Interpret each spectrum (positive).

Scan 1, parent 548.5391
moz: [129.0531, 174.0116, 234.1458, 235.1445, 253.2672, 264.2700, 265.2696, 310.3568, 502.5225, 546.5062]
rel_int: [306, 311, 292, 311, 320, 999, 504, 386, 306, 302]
annotation: [null, null, null, null, null, "C18H34N+", null, null, null, null]
-> Fragments are those of a ceramide. Mass fits Cer 18:1;O2/18:0, C36H71NO3, as [M+H-H2O]+. It comes off at 11.1 min.

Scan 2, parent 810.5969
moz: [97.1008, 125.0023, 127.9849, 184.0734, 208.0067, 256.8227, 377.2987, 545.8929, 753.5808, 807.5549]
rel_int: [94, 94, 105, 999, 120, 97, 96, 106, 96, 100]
annotation: ["C7H13+", null, null, "C5H15NO4P+", null, null, null, null, "C44H82O7P+ (C2H3NO lost)", null]
-> Fragments are those of a phosphatidylcholine. Mass fits PC 38:4, C46H84NO8P, as [M+H]+. It comes off at 8.3 min.

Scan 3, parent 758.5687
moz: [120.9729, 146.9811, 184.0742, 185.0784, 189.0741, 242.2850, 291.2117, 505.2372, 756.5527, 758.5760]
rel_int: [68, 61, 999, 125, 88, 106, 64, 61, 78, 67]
annotation: [null, null, null, null, null, "C16H36N+", "C22H27+", null, null, "C42H81NO8P+ (precursor)"]
-> Ion C42H81NO8P+, likely [M+H]+ of C42H80NO8P; structure open. Class: Glycerophospholipids. Estimated probability 1.00. It comes off at 11.9 min.

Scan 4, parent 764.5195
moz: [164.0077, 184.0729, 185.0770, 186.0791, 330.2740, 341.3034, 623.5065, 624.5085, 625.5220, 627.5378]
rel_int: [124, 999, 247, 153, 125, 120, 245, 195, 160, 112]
annotation: [null, "C5H15NO4P+", null, null, null, "C21H41O3+", "C41H67O4+", "C37H71NO4P+", "C41H69O4+", "C41H71O4+"]
-> Tentative composition C43H75NO8P+. Estimated probability 0.74. It comes off at 8.9 min.

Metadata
Source given for the study: Homo sapiens
Acquired on: maXis
Preparation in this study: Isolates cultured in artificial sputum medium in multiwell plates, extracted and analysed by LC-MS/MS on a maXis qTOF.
Medium: artificial sputum medium
Material: culture
Dataset: CF Strains ASM Media
